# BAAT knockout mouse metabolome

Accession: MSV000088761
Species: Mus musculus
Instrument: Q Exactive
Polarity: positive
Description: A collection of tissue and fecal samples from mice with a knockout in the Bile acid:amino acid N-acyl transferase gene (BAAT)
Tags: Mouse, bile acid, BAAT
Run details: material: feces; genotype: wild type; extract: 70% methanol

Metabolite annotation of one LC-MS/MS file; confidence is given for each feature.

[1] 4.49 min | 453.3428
453.343 999 (C24H45N4O4+ precursor); 435.332 266 (C24H43N4O3+); 322.248 60 (C18H32N3O2+)
226.191 66 (C12H24N3O+); 213.124 82 (C10H17N2O3+); 210.149 177 (C12H20NO2+)
209.165 302 (C12H21N2O+); 182.154 203 (C11H20NO+); 114.091 244 (C6H12NO+)
113.107 65 (C6H13N2+); 100.112 561 (C6H14N+); 100.076 69 (C5H10NO+)
96.081 103 (C6H10N+); 84.081 129 (C5H10N+); 83.085 119 (C6H11+)
70.065 218 (C4H8N+); 69.070 80 (C5H9+); 55.054 134 (C4H7+)
-> The ion is C24H45N4O4+. Likely class: Lactams. Confidence 0.99.

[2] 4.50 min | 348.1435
313.106 257 (C18H17O5+); 295.096 999 (C18H15O4+); 285.111 45 (C17H17O4+)
277.086 70 (C18H13O3+); 271.096 114 (C16H15O4+); 267.101 220 (C17H15O3+)
253.085 375 (C16H13O3+); 249.091 105 (C17H13O2+); 239.106 33
225.091 287 (C15H13O2+); 221.096 46 (C16H13O+); 211.075 62 (C14H11O2+)
210.067 41; 207.080 42 (C15H11O+); 183.080 30
107.049 45 (C7H7O+)
-> The ion is C18H22NO6+. Likely class: Phenylpropanoic acids. Confidence 0.99.

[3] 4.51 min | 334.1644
334.165 42 (C18H24NO5+ precursor); 299.126 41; 281.117 999 (C18H17O3+)
263.106 118 (C18H15O2+); 239.106 50 (C16H15O2+); 205.086 129 (C12H13O3+)
187.075 156 (C12H11O2+); 179.071 67 (C10H11O3+); 161.060 125 (C10H9O2+)
159.080 33; 145.065 207 (C10H9O+); 133.065 549 (C9H9O+)
107.049 511 (C7H7O+); 105.070 79 (C8H9+)
-> The ion is C18H24NO5+. Confidence 1.00.

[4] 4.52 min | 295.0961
295.096 999 (C18H15O4+ precursor); 277.085 90 (C18H13O3+); 267.101 448 (C17H15O3+)
253.086 23 (C16H13O3+); 249.090 315 (C17H13O2+); 239.106 25 (C16H15O2+)
225.091 192 (C15H13O2+); 221.096 230 (C16H13O+); 210.067 63 (C14H10O2+•)
207.080 85 (C15H11O+); 203.085 22 (C16H11+); 197.096 35 (C14H13O+)
193.101 22 (C15H13+); 179.085 66 (C14H11+); 173.059 60 (C11H9O2+)
145.064 31 (C10H9O+); 119.049 22 (C8H7O+); 107.049 101 (C7H7O+)
-> The ion is C18H15O4+. Confidence 1.00.

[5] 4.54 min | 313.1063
313.109 41 (C18H17O5+ precursor); 295.096 999 (C18H15O4+); 277.085 97 (C18H13O3+)
267.101 503 (C17H15O3+); 253.086 72 (C16H13O3+); 249.090 375 (C17H13O2+)
225.090 212 (C15H13O2+); 221.096 248 (C16H13O+); 210.067 59
207.080 116 (C15H11O+); 197.097 44 (C14H13O+); 193.100 37
179.085 59 (C14H11+); 173.060 56 (C11H9O2+); 145.065 39
124.076 63; 107.049 117 (C7H7O+)
-> The ion is C18H17O5+. Confidence 1.00.

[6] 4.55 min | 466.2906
466.291 891 (C24H40N3O6+ precursor); 156.077 501 (C6H10N3O2+); 110.071 999 (C5H8N3+)
107.086 33; 95.060 109 (C5H7N2+); 93.045 46 (C5H5N2+)
83.060 91 (C4H7N2+); 81.070 49 (C6H9+); 79.054 37
69.070 49 (C5H9+); 67.054 37; 55.054 46 (C4H7+)
-> Tentative composition C24H40N3O6+. Likely class: Carboxylic acids and derivatives. Confidence 0.64.

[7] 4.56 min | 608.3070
608.306 228 (C32H42N5O7+ precursor); 590.297 485 (C32H40N5O6+); 572.286 101 (C32H38N5O5+)
348.170 218 (C21H22N3O2+); 305.128 402 (C19H17N2O2+); 277.133 141 (C18H17N2O+)
268.144 371 (C16H18N3O+); 225.102 87 (C14H13N2O+); 223.123 999 (C15H15N2+)
221.107 282 (C15H13N2+); 208.099 124 (C14H12N2+•); 208.075 480 (C14H10NO+)
207.068 95; 192.081 259 (C14H10N+); 191.073 132 (C14H9N+•)
180.081 189 (C13H10N+); 83.049 110 (C5H7O+); 70.065 89 (C4H8N+)
-> Likely formula C32H41N5O7 ([M+H]+, ion C32H42N5O7+). Confidence 0.86.

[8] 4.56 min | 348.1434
313.106 148 (C18H17O5+); 295.096 999 (C18H15O4+); 277.086 62 (C18H13O3+)
267.101 410 (C17H15O3+); 249.090 229 (C17H13O2+); 225.091 162 (C15H13O2+)
221.096 153 (C16H13O+); 210.067 37; 207.080 79 (C15H11O+)
179.085 44 (C14H11+); 173.060 41 (C11H9O2+); 107.049 71 (C7H7O+)
-> Likely formula C18H18O6 ([M+NH4]+, ion C18H22NO6+). Confidence 0.99.
Chance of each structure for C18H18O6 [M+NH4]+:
  O=C(O)CCc1ccc(O)c(-c2cc(CCC(=O)O)ccc2O)c1 0.09
  2,2-bis(3-hydroxyphenyl)hexanedioic acid, O=C(O)CCCC(C(=O)O)(c1cccc(O)c1)c1cccc(O)c1 0.04
  O=C(O)CCc1cccc(O)c1-c1c(O)cccc1CCC(=O)O (in silico) 0.03
  something else 0.84

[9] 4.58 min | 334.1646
334.166 50 (C18H24NO5+ precursor); 281.117 999 (C18H17O3+); 263.106 110 (C18H15O2+)
239.106 178 (C16H15O2+); 205.085 132 (C12H13O3+); 187.075 169 (C12H11O2+)
179.070 254 (C10H11O3+); 161.059 198 (C10H9O2+); 159.080 45 (C11H11O+)
145.065 241 (C10H9O+); 133.065 997 (C9H9O+); 130.065 178
107.049 500 (C7H7O+); 105.070 105 (C8H9+); 95.085 72 (C7H11+)
93.070 52 (C7H9+); 81.070 76 (C6H9+); 79.054 69 (C6H7+)
-> Likely formula C18H20O5 ([M+NH4]+, ion C18H24NO5+). Confidence 0.97.

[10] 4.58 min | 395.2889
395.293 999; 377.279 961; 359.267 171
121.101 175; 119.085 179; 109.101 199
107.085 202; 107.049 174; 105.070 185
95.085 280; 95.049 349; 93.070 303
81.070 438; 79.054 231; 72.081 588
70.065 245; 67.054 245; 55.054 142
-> Not annotated.

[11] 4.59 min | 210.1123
210.112 426 (C11H16NO3+ precursor); 192.101 114 (C11H14NO2+); 168.102 46 (C9H14NO2+)
167.093 38; 165.091 74 (C10H13O2+); 164.107 198 (C10H14NO+)
150.091 39; 138.091 34; 124.076 999 (C7H10NO+)
123.081 88 (C8H11O+); 122.096 46 (C8H12N+); 110.060 67 (C6H8NO+)
96.081 90 (C6H10N+); 95.085 91 (C7H11+); 81.070 47 (C6H9+)
79.054 46 (C6H7+); 67.054 58 (C5H7+)
-> Likely formula C11H15NO3 ([M+H]+, ion C11H16NO3+). Confidence 0.78.

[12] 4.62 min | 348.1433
313.106 146 (C18H17O5+); 295.096 999 (C18H15O4+); 285.111 37
277.085 96 (C18H13O3+); 267.101 470 (C17H15O3+); 253.086 69 (C16H13O3+)
249.090 271 (C17H13O2+); 239.106 32; 225.091 190 (C15H13O2+)
221.096 170 (C16H13O+); 210.067 44; 207.080 65 (C15H11O+)
179.085 37; 173.059 42 (C11H9O2+); 107.049 81 (C7H7O+)
69.033 33
-> Likely formula C18H18O6 ([M+NH4]+, ion C18H22NO6+). Confidence 0.99.
Chance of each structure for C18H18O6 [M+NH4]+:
  O=C(O)CCc1ccc(O)c(-c2cc(CCC(=O)O)ccc2O)c1 0.09
  2,2-bis(3-hydroxyphenyl)hexanedioic acid, O=C(O)CCCC(C(=O)O)(c1cccc(O)c1)c1cccc(O)c1 0.04
  O=C(O)CCc1cccc(O)c1-c1c(O)cccc1CCC(=O)O (in silico) 0.03
  something else 0.84
